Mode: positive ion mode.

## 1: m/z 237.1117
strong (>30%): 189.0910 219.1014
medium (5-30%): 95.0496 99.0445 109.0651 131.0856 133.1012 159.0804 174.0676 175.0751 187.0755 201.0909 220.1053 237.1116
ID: Ion C13H17O4+, likely [M+H]+ of C13H16O4; structure open. Estimated probability 0.94. tR 2.4 min.
Peaks: 95.0496 = C6H7O+ (C7H10O3 lost); 99.0445 = C5H7O2+ (C8H10O2 lost); 109.0651 = C7H9O+ (C6H8O3 lost); 131.0856 = C10H11+ (C3H6O4 lost); 159.0804 = C11H11O+ (C2H6O3 lost); 174.0676 = C11H10O2+•; 175.0751 = C11H11O2+ (C2H6O2 lost); 187.0755 = C12H11O2+ (CH6O2 lost); 189.0910 = C12H13O2+ (CH4O2 lost); 201.0909 = C13H13O2+ (2 H2O lost); 219.1014 = C13H15O3+ (H2O lost); 237.1116 = C13H17O4+ precursor

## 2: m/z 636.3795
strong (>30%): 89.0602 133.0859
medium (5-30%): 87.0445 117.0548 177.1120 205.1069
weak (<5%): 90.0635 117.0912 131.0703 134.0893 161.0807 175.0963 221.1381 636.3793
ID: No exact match. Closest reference: HO-PEG13-OH, OCCOCCOCCOCCOCCOCCOCCOCCOCCOCCOCCOCCOCCO ([M+NH4]+ 608.3852), shifted by +27.9949 (+CO). (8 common, 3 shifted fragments) Formula C27H54O15, [M+NH4]+. The link is tentative. tR 2.7 min.
Peaks: 87.0445 = C4H7O2+; 89.0602 = C4H9O2+; 117.0548 = C5H9O3+; 117.0912 = C6H13O2+; 161.0807 = C7H13O4+; 177.1120 = C8H17O4+; 205.1069 = C9H17O5+; 221.1381 = C10H21O5+; 636.3793 = C27H58NO15+ precursor

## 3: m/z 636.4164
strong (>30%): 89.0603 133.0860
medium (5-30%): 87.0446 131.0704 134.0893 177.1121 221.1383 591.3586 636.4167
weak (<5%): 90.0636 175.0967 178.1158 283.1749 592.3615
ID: Ion C28H62NO14+, likely [M+NH4]+ of C28H58O14; structure open. Likely class: Organooxygen compounds. Estimated probability 0.94. tR 2.5 min.
Peaks: 87.0446 = C4H7O2+; 89.0603 = C4H9O2+; 131.0704 = C6H11O3+; 177.1121 = C8H17O4+; 221.1383 = C10H21O5+; 591.3586 = C26H55O14+ (C2H7N lost); 636.4167 = C28H62NO14+ precursor
Candidates for C28H58O14 [M+NH4]+, with the chance of each: CCOCCOCCOCCOCCOCCOCCOCCOCCOCCOCCOCCOCCOCCO 0.19; OCCOCCOCCOCCOCCOCCOCCCCOCCOCCOCCOCCOCCOCCO (in silico) 0.13; none of these 0.68

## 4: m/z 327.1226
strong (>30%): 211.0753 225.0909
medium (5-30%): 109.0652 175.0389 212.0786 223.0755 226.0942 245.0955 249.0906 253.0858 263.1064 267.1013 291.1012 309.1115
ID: Ion formula C19H19O5+; adduct and structure open. Estimated probability 0.99. tR 2.4 min.
Peaks: 109.0652 = C7H9O+; 175.0389 = C10H7O3+ (C9H12O2 lost); 211.0753 = C14H11O2+ (C5H8O3 lost); 223.0755 = C15H11O2+ (C4H8O3 lost); 225.0909 = C15H13O2+ (C4H6O3 lost); 245.0955 = C18H13O+ (CH6O4 lost); 249.0906 = C17H13O2+ (C2H6O3 lost); 253.0858 = C16H13O3+ (C3H6O2 lost); 263.1064 = C18H15O2+ (CH2O2 + H2O lost); 267.1013 = C17H15O3+ (C2H4O2 lost); 291.1012 = C19H15O3+ (2 H2O lost); 309.1115 = C19H17O4+ (H2O lost)

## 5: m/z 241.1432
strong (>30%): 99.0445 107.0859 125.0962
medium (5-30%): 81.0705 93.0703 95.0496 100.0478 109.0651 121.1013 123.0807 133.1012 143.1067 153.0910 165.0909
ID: Ion C13H21O4+, likely [M+H]+ of C13H20O4; structure open. Estimated probability 0.83. tR 2.4 min.
Peaks: 81.0705 = C6H9+ (C7H12O4 lost); 93.0703 = C7H9+ (C6H12O4 lost); 95.0496 = C6H7O+ (C7H14O3 lost); 99.0445 = C5H7O2+ (C8H14O2 lost); 107.0859 = C8H11+ (C5H10O4 lost); 109.0651 = C7H9O+ (C6H12O3 lost); 121.1013 = C9H13+ (C4H8O4 lost); 123.0807 = C8H11O+ (C5H10O3 lost); 125.0962 = C8H13O+ (C5H8O3 lost); 143.1067 = C8H15O2+ (C5H6O2 lost); 153.0910 = C9H13O2+ (C4H8O2 lost); 165.0909 = C10H13O2+ (C3H8O2 lost)
Candidates for C13H20O4 [M+H]+, with the chance of each: 6,6-dimethylundecane-2,5,7,10-tetrone, CC(=O)CCC(=O)C(C)(C)C(=O)CCC(C)=O (in silico) 0.13; tridecane-2,5,9,12-tetrone, CC(=O)CCC(=O)CCCC(=O)CCC(C)=O 0.08; CC12CCC3(OO1)C(C)(C)CCC(=O)C3(C)O2 0.03; none of these 0.76

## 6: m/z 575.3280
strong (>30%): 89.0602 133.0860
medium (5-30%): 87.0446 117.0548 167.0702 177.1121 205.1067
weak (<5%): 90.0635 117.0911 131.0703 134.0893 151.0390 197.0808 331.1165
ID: Ion formula probably C25H51O14+. Another ion of the same compound would help confirm this. Estimated probability 0.86. tR 2.7 min.
Peaks: 87.0446 = C4H7O2+; 89.0602 = C4H9O2+; 117.0548 = C5H9O3+; 151.0390 = C8H7O3+; 167.0702 = C9H11O3+; 177.1121 = C8H17O4+; 205.1067 = C9H17O5+

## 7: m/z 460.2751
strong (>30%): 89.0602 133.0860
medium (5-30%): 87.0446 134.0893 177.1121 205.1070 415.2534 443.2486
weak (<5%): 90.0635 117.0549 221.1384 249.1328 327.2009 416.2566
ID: Ion C19H42NO11+, likely [M+NH4]+ of C19H38O11; structure open. Likely class: Carboxylic acids and derivatives. Estimated probability 0.94. tR 2.5 min.
Peaks: 87.0446 = C4H7O2+; 89.0602 = C4H9O2+; 177.1121 = C8H17O4+; 205.1070 = C9H17O5+; 221.1384 = C10H21O5+; 415.2534 = C18H39O10+ (CH3NO lost); 443.2486 = C19H39O11+ (NH3 lost)
Candidates for C19H38O11 [M+NH4]+, with the chance of each: O=COCCOCCOCCOCCOCCOCCOCCOCCOCCO (in silico) 0.18; O=C(O)CCOCCOCCOCCOCCOCCOCCOCCOCCO 0.12; none of these 0.70

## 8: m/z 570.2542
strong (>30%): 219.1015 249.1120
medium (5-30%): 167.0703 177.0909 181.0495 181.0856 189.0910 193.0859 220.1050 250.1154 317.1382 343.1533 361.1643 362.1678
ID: Ion C27H40NO12+, likely [M+NH4]+ of C27H36O12; structure open. Estimated probability 0.99. tR 2.5 min.
Peaks: 167.0703 = C9H11O3+; 177.0909 = C11H13O2+; 181.0495 = C9H9O4+; 181.0856 = C10H13O3+; 189.0910 = C12H13O2+; 193.0859 = C11H13O3+; 219.1015 = C13H15O3+; 249.1120 = C14H17O4+; 317.1382 = C18H21O5+; 343.1533 = C20H23O5+; 361.1643 = C20H25O6+

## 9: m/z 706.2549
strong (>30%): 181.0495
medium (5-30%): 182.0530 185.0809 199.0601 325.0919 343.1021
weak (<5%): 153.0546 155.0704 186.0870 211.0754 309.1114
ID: Ion C30H44NO18+, likely [M+NH4]+ of C30H40O18; structure open. Likely class: Tannins. Estimated probability 1.00. tR 2.4 min.
Peaks: 181.0495 = C9H9O4+; 185.0809 = C9H13O4+; 199.0601 = C9H11O5+; 325.0919 = C15H17O8+; 343.1021 = C15H19O9+

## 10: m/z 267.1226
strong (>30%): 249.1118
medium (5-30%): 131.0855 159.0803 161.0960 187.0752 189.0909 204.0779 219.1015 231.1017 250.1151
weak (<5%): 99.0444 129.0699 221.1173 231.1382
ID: Ion C14H19O5+, likely [M+H]+ of C14H18O5; structure open. Estimated probability 0.95. tR 2.3 min.
Peaks: 129.0699 = C10H9+ (C4H10O5 lost); 131.0855 = C10H11+ (C4H8O5 lost); 159.0803 = C11H11O+ (C3H8O4 lost); 161.0960 = C11H13O+ (C3H6O4 lost); 187.0752 = C12H11O2+ (C2H8O3 lost); 189.0909 = C12H13O2+ (C2H6O3 lost); 219.1015 = C13H15O3+ (CH4O2 lost); 231.1017 = C14H15O3+ (2 H2O lost); 249.1118 = C14H17O4+ (H2O lost)

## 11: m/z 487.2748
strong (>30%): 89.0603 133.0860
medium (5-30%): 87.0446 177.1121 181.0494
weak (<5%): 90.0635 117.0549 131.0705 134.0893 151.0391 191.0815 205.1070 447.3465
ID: Ion formula C21H43O12+; adduct and structure open. Likely class: Carboxylic acids and derivatives. Estimated probability 0.97. tR 2.6 min.
Peaks: 87.0446 = C4H7O2+; 89.0603 = C4H9O2+; 177.1121 = C8H17O4+; 181.0494 = C9H9O4+; 205.1070 = C9H17O5+

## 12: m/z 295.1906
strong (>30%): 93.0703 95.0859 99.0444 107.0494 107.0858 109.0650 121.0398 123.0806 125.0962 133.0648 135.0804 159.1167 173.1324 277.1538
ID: Ion formula C17H27O4+; adduct and structure open. Estimated probability 1.00. tR 2.8 min.
Peaks: 93.0703 = C7H9+; 95.0859 = C7H11+; 99.0444 = C5H7O2+ (C12H20O2 lost); 107.0494 = C7H7O+ (C10H20O3 lost); 107.0858 = C8H11+ (C9H16O4 lost); 109.0650 = C7H9O+ (C10H18O3 lost); 123.0806 = C8H11O+ (C9H16O3 lost); 125.0962 = C8H13O+ (C9H14O3 lost); 133.0648 = C9H9O+ (C8H18O3 lost); 135.0804 = C9H11O+ (C8H16O3 lost); 159.1167 = C12H15+ (C5H12O4 lost); 173.1324 = C13H17+ (C4H10O4 lost)

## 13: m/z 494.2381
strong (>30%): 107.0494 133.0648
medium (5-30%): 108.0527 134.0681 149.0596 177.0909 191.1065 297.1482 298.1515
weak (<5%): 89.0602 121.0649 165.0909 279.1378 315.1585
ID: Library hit: 1,7-bis(4-hydroxyphenyl)-5-[(2R,3R,4S,5S,6R)-3,4,5-trihydroxy-6-(hydroxymethyl)oxan-2-yl]oxyheptan-3-one; C25H32O9; [M+NH4]+; c1cc(CCC(=O)CC(CCc2ccc(O)cc2)OC2OC(CO)C(O)C(O)C2O)ccc1O. Regioisomers cannot be ruled out by MS2. Compound class: Phenylpropanoids and polyketides > Diarylheptanoids. tR 2.9 min.
Peaks: 107.0494 = C7H7O+; 121.0649 = C8H9O+; 133.0648 = C9H9O+; 149.0596 = C9H9O2+; 165.0909 = C10H13O2+; 177.0909 = C11H13O2+; 191.1065 = C12H15O2+; 297.1482 = C19H21O3+ (C6H15NO6 lost); 315.1585 = C19H23O4+ (C6H13NO5 lost)

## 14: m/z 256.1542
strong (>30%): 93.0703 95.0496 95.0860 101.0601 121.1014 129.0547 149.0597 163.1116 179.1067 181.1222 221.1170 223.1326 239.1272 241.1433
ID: Ion formula C13H22NO4+; adduct and structure open. Estimated probability 0.99. tR 3.0 min.
Peaks: 93.0703 = C7H9+ (C6H13NO4 lost); 95.0496 = C6H7O+ (C7H15NO3 lost); 95.0860 = C7H11+ (C6H11NO4 lost); 101.0601 = C5H9O2+ (C8H13NO2 lost); 121.1014 = C9H13+ (C4H9NO4 lost); 129.0547 = C6H9O3+ (C7H13NO lost); 163.1116 = C11H15O+ (C2H7NO3 lost); 179.1067 = C11H15O2+ (C2H7NO2 lost); 181.1222 = C11H17O2+ (C2H5NO2 lost); 221.1170 = C13H17O3+ (H2O + NH3 lost); 239.1272 = C13H19O4+ (NH3 lost)

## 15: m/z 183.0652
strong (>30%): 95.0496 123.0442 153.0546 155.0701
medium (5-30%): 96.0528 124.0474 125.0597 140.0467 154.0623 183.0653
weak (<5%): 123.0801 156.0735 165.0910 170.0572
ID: Ion C9H11O4+, likely [M+H]+ of C9H10O4; structure open. Estimated probability 0.98. tR 2.3 min.
Peaks: 95.0496 = C6H7O+ (C3H4O3 lost); 123.0442 = C7H7O2+ (C2H4O2 lost); 125.0597 = C7H9O2+ (C2H2O2 lost); 140.0467 = C7H8O3+•; 153.0546 = C8H9O3+ (CH2O lost); 154.0623 = C8H10O3+•; 155.0701 = C8H11O3+ (CO lost); 183.0653 = C9H11O4+ precursor
Candidates for C9H10O4 [M+H]+, with the chance of each: Syringaldehyde, COc1cc(C=O)cc(OC)c1O 0.29; 5-hydroxy-2,4-dimethoxybenzaldehyde, COc1cc(OC)c(C=O)cc1O 0.03; 4-hydroxy-2,5-dimethoxybenzaldehyde, COc1cc(C=O)c(OC)cc1O 0.03; none of these 0.65

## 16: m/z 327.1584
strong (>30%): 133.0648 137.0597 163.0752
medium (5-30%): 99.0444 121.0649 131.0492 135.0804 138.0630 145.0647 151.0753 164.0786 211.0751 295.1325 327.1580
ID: Ion formula C20H23O4+; adduct and structure open. Estimated probability 1.00. tR 2.9 min.
Peaks: 99.0444 = C5H7O2+; 121.0649 = C8H9O+; 131.0492 = C9H7O+ (C11H16O3 lost); 133.0648 = C9H9O+ (C11H14O3 lost); 135.0804 = C9H11O+ (C11H12O3 lost); 137.0597 = C8H9O2+ (C12H14O2 lost); 145.0647 = C10H9O+ (C10H14O3 lost); 151.0753 = C9H11O2+ (C11H12O2 lost); 163.0752 = C10H11O2+ (C10H12O2 lost); 211.0751 = C14H11O2+ (C6H12O2 lost); 295.1325 = C19H19O3+ (CH4O lost); 327.1580 = C20H23O4+ precursor
Candidates, with the chance of each: Secoisolariciresinol, COc1cc(CC(CO)C(CO)Cc2ccc(O)c(OC)c2)ccc1O as [M+H-2H2O]+ 0.30; COc1ccc2c(c1)CC(C1COc3ccc(OC)cc3C1)CO2 as [M+H]+ 0.03; none of these 0.67

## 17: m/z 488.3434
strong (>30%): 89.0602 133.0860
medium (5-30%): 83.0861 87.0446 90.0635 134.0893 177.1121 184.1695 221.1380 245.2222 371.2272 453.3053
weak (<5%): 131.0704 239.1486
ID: Level 3: related to the [M+NH4]+ ion of undecaethylene glycol, OCCOCCOCCOCCOCCOCCOCCOCCOCCOCCOCCO, with -O2 (-31.9898 Da). (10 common, 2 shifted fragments) Likely C22H46O10, observed as [M+NH4]+. Reads as two oxygens fewer. Treat the relationship as a lead only. tR 3.0 min.
Peaks: 87.0446 = C4H7O2+; 89.0602 = C4H9O2+; 131.0704 = C6H11O3+; 177.1121 = C8H17O4+; 221.1380 = C10H21O5+; 239.1486 = C10H23O6+

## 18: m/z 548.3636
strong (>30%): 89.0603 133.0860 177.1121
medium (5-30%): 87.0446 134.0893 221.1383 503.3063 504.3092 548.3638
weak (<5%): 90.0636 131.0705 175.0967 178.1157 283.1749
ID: Ion C24H54NO12+, likely [M+NH4]+ of C24H50O12; structure open. Likely class: Organooxygen compounds. Estimated probability 0.94. tR 2.4 min.
Peaks: 87.0446 = C4H7O2+; 89.0603 = C4H9O2+; 131.0705 = C6H11O3+; 177.1121 = C8H17O4+; 221.1383 = C10H21O5+; 503.3063 = C22H47O12+ (C2H7N lost); 548.3638 = C24H54NO12+ precursor
Candidates for C24H50O12 [M+NH4]+, with the chance of each: CCOCCOCCOCCOCCOCCOCCOCCOCCOCCOCCOCCO (in silico) 0.13; none of these 0.87

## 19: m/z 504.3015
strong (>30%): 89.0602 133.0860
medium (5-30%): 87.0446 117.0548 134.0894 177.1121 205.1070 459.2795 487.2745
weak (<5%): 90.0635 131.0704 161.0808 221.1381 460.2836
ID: Ion C21H46NO12+, likely [M+NH4]+ of C21H42O12; structure open. Likely class: Carboxylic acids and derivatives. Estimated probability 0.98. tR 2.5 min.
Peaks: 87.0446 = C4H7O2+; 89.0602 = C4H9O2+; 117.0548 = C5H9O3+; 177.1121 = C8H17O4+; 205.1070 = C9H17O5+; 221.1381 = C10H21O5+; 459.2795 = C20H43O11+ (CH3NO lost); 487.2745 = C21H43O12+ (NH3 lost)
Candidates for C21H42O12 [M+NH4]+, with the chance of each: O=C(O)CCOCCOCCOCCOCCOCCOCCOCCOCCOCCO 0.15; COC(=O)COCCOCCOCCOCCOCCOCCOCCOCCOCCO 0.07; none of these 0.78

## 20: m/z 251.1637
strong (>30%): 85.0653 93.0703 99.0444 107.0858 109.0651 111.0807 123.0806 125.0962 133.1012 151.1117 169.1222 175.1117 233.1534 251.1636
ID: Ion formula C15H23O3+; adduct and structure open. Estimated probability 1.00. tR 2.7 min.
Peaks: 85.0653 = C5H9O+ (C10H14O2 lost); 93.0703 = C7H9+ (C8H14O3 lost); 99.0444 = C5H7O2+ (C10H16O lost); 107.0858 = C8H11+ (C7H12O3 lost); 109.0651 = C7H9O+ (C8H14O2 lost); 111.0807 = C7H11O+ (C8H12O2 lost); 123.0806 = C8H11O+ (C7H12O2 lost); 125.0962 = C8H13O+ (C7H10O2 lost); 151.1117 = C10H15O+ (C5H8O2 lost); 169.1222 = C10H17O2+ (C5H6O lost); 175.1117 = C12H15O+ (C3H8O2 lost); 233.1534 = C15H21O2+ (H2O lost); 251.1636 = C15H23O3+ precursor

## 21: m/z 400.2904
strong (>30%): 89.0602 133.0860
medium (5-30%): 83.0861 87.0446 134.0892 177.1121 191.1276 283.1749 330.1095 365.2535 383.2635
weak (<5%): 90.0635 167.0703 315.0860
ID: Ion C18H42NO8+, likely [M+NH4]+ of C18H38O8; structure open. Likely class: Organooxygen compounds. Estimated probability 0.99. tR 2.8 min.
Peaks: 83.0861 = C6H11+; 87.0446 = C4H7O2+; 89.0602 = C4H9O2+; 167.0703 = C9H11O3+; 177.1121 = C8H17O4+; 191.1276 = C9H19O4+; 283.1749 = C12H27O7+ (C6H15NO lost); 365.2535 = C18H37O7+ (H2O + NH3 lost); 383.2635 = C18H39O8+ (NH3 lost)

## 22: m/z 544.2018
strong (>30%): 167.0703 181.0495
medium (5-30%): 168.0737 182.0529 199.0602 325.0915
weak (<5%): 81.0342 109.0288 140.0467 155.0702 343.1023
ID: Ion C24H34NO13+, likely [M+NH4]+ of C24H30O13; structure open. Likely class: Tannins. Estimated probability 1.00. tR 2.4 min.
Peaks: 167.0703 = C9H11O3+; 181.0495 = C9H9O4+; 199.0602 = C9H11O5+; 325.0915 = C15H17O8+; 343.1023 = C15H19O9+
Candidates for C24H30O13 [M+NH4]+, with the chance of each: COc1cc(C(=O)OCC2OC(Oc3c(OC)cc(CO)cc3OC)C(O)C(O)C2O)cc(OC)c1O (in silico) 0.18; COc1cc(COC2OC(COC(=O)c3cc(OC)c(O)c(OC)c3)C(O)C(O)C2O)cc(OC)c1O (in silico) 0.03; none of these 0.79

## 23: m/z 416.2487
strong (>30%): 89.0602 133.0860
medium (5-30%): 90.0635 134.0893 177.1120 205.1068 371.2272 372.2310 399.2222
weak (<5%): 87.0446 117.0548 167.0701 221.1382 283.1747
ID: Ion C17H38NO10+, likely [M+NH4]+ of C17H34O10; structure open. Estimated probability 0.92. tR 2.3 min.
Peaks: 89.0602 = C4H9O2+; 177.1120 = C8H17O4+; 205.1068 = C9H17O5+; 371.2272 = C16H35O9+ (CH3NO lost); 399.2222 = C17H35O10+ (NH3 lost)
Candidates for C17H34O10 [M+NH4]+, with the chance of each: O=COCCOCCOCCOCCOCCOCCOCCOCCO (in silico) 0.20; none of these 0.80

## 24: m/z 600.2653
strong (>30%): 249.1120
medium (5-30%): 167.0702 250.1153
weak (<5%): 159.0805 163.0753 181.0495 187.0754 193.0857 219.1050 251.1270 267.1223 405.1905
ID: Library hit: Lyoniresinol 9'-glucoside; C28H38O13; [M+NH4]+; COc1cc(C2c3c(cc(OC)c(O)c3OC)CC(CO)C2COC2OC(CO)C(O)C(O)C2O)cc(OC)c1O. Ambiguous: COc1cc(C2c3cc(OC)c(OC4OC(CO)C(O)C(O)C4O)c(OC)c3CC(CO)C2CO)cc(OC)c1O fits too. Compound class: Lignans, neolignans and related compounds > Lignan glycosides. tR 2.4 min.
Peaks: 159.0805 = C11H11O+; 167.0702 = C9H11O3+; 187.0754 = C12H11O2+; 249.1120 = C14H17O4+; 251.1270 = C14H19O4+; 267.1223 = C14H19O5+

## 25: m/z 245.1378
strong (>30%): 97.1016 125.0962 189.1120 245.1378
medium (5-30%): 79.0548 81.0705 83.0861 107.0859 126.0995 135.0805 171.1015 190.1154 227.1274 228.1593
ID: Ion formula C12H21O5+; adduct and structure open. Estimated probability 0.99. tR 2.6 min.
Peaks: 79.0548 = C6H7+ (C6H14O5 lost); 81.0705 = C6H9+ (C6H12O5 lost); 83.0861 = C6H11+ (C6H10O5 lost); 97.1016 = C7H13+ (C5H8O5 lost); 107.0859 = C8H11+ (C4H10O5 lost); 125.0962 = C8H13O+ (C4H8O4 lost); 135.0805 = C9H11O+ (C3H10O4 lost); 171.1015 = C9H15O3+ (C3H6O2 lost); 189.1120 = C9H17O4+ (C3H4O lost); 227.1274 = C12H19O4+ (H2O lost); 245.1378 = C12H21O5+ precursor

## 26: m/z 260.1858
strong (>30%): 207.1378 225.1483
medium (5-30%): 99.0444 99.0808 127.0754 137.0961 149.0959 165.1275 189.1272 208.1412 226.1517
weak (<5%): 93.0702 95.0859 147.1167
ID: Ion C13H26NO4+, likely [M+NH4]+ of C13H22O4; structure open. Estimated probability 0.99. tR 2.7 min.
Peaks: 95.0859 = C7H11+ (C6H15NO4 lost); 99.0444 = C5H7O2+ (C8H19NO2 lost); 99.0808 = C6H11O+ (C7H15NO3 lost); 127.0754 = C7H11O2+ (C6H15NO2 lost); 137.0961 = C9H13O+ (C4H13NO3 lost); 147.1167 = C11H15+ (C2H11NO4 lost); 149.0959 = C10H13O+ (C3H13NO3 lost); 165.1275 = C11H17O+ (C2H9NO3 lost); 189.1272 = C13H17O+ (H9NO3 lost); 207.1378 = C13H19O2+ (2 H2O + NH3 lost); 225.1483 = C13H21O3+ (H2O + NH3 lost)

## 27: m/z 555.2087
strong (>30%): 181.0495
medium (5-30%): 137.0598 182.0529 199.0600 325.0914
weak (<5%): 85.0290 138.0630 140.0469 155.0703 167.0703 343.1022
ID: Ion C26H35O13+, likely [M+H]+ of C26H34O13; structure open. Likely class: Tannins. Estimated probability 0.99. tR 2.6 min.
Peaks: 137.0598 = C8H9O2+; 181.0495 = C9H9O4+; 199.0600 = C9H11O5+; 325.0914 = C15H17O8+; 343.1022 = C15H19O9+
Candidates for C26H34O13 [M+H]+, with the chance of each: COc1cc(C(=O)OCC2OC(Oc3c(OC)cc(CCCO)cc3OC)C(O)C(O)C2O)cc(OC)c1O (in silico) 0.12; none of these 0.88

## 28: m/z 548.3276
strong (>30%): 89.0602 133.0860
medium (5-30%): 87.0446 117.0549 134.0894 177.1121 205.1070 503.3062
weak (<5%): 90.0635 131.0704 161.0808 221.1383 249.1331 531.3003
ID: Ion C23H50NO13+, likely [M+NH4]+ of C23H46O13; structure open. Likely class: Carboxylic acids and derivatives. Estimated probability 0.99. tR 2.6 min.
Peaks: 87.0446 = C4H7O2+; 89.0602 = C4H9O2+; 117.0549 = C5H9O3+; 131.0704 = C6H11O3+; 177.1121 = C8H17O4+; 205.1070 = C9H17O5+; 221.1383 = C10H21O5+; 503.3062 = C22H47O12+ (CH3NO lost); 531.3003 = C23H47O13+ (NH3 lost)
Candidates for C23H46O13 [M+NH4]+, with the chance of each: O=C(O)CCOCCOCCOCCOCCOCCOCCOCCOCCOCCOCCO 0.20; COC(=O)COCCOCCOCCOCCOCCOCCOCCOCCOCCOCCO 0.12; O=COCCOCCOCCOCCOCCOCCOCCOCCOCCOCCOCCO (in silico) 0.11; none of these 0.57

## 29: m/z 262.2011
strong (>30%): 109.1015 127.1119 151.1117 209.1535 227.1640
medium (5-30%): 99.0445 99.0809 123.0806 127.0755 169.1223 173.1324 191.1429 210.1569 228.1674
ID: Ion C13H28NO4+, likely [M+NH4]+ of C13H24O4; structure open. Estimated probability 0.99. tR 2.5 min.
Peaks: 99.0445 = C5H7O2+ (C8H21NO2 lost); 99.0809 = C6H11O+ (C7H17NO3 lost); 109.1015 = C8H13+ (C5H15NO4 lost); 123.0806 = C8H11O+ (C5H17NO3 lost); 127.0755 = C7H11O2+ (C6H17NO2 lost); 127.1119 = C8H15O+ (C5H13NO3 lost); 151.1117 = C10H15O+ (C3H13NO3 lost); 169.1223 = C10H17O2+ (C3H11NO2 lost); 173.1324 = C13H17+ (H11NO4 lost); 191.1429 = C13H19O+ (H9NO3 lost); 209.1535 = C13H21O2+ (2 H2O + NH3 lost); 227.1640 = C13H23O3+ (H2O + NH3 lost)
Candidates for C13H24O4 [M+NH4]+, with the chance of each: CC(=O)CCC(O)C1(C)CCC(C(C)(C)O)O1 0.11; none of these 0.89

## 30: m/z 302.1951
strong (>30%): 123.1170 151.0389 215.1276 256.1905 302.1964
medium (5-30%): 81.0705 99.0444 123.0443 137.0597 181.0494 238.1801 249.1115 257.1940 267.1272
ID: Ion formula C15H28NO5+; adduct and structure open. Estimated probability 0.99. tR 2.3 min.
Peaks: 81.0705 = C6H9+; 99.0444 = C5H7O2+; 123.0443 = C7H7O2+ (C8H21NO3 lost); 123.1170 = C9H15+ (C6H13NO5 lost); 137.0597 = C8H9O2+ (C7H19NO3 lost); 151.0389 = C8H7O3+ (C7H21NO2 lost); 215.1276 = C11H19O4+ (C4H9NO lost); 238.1801 = C14H24NO2+ (CH2O2 + H2O lost); 256.1905 = C14H26NO3+ (CH2O2 lost); 302.1964 = C15H28NO5+ precursor

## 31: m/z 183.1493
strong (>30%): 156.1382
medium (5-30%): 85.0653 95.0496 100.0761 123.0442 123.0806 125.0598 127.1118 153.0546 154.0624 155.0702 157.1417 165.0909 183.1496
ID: Ion C10H19N2O+, likely [M+H]+ of C10H18N2O; structure open. Estimated probability 0.91. tR 2.9 min.
Peaks: 85.0653 = C5H9O+ (C5H10N2 lost); 95.0496 = C6H7O+ (C4H12N2 lost); 100.0761 = C5H10NO+ (C5H9N lost); 123.0806 = C8H11O+ (C2H8N2 lost); 127.1118 = C8H15O+ (C2H4N2 lost); 156.1382 = C9H18NO+ (HCN lost); 183.1496 = C10H19N2O+ precursor

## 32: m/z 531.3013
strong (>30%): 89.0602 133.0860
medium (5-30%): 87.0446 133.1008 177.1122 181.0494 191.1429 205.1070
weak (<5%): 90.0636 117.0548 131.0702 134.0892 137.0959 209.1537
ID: Ion formula probably C23H47O13+. Estimated probability 0.90. tR 2.7 min.
Peaks: 87.0446 = C4H7O2+; 89.0602 = C4H9O2+; 137.0959 = C9H13O+; 177.1122 = C8H17O4+; 181.0494 = C9H9O4+; 191.1429 = C13H19O+; 205.1070 = C9H17O5+

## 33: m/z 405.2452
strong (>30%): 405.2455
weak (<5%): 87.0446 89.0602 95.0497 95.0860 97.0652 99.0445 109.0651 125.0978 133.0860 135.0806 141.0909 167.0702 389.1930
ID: Ion C18H38NaO8+, likely [M+Na]+ of C18H38O8; structure open. Likely class: Organooxygen compounds. Another ion of the same compound would help confirm this. Estimated probability 0.92. tR 2.9 min.
Peaks: 87.0446 = C4H7O2+; 89.0602 = C4H9O2+; 95.0497 = C6H7O+; 95.0860 = C7H11+; 97.0652 = C6H9O+; 99.0445 = C5H7O2+; 109.0651 = C7H9O+; 135.0806 = C9H11O+; 141.0909 = C8H13O2+; 167.0702 = C9H11O3+; 405.2455 = C18H38NaO8+ precursor

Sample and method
Source given for the study: environmental samples
MS platform: Q-Exactive
Preparation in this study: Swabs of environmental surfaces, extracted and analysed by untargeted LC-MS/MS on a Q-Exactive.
Setting: human habitat
Material: environmental swab
Title: MS Human Habitat Group 2
Keywords: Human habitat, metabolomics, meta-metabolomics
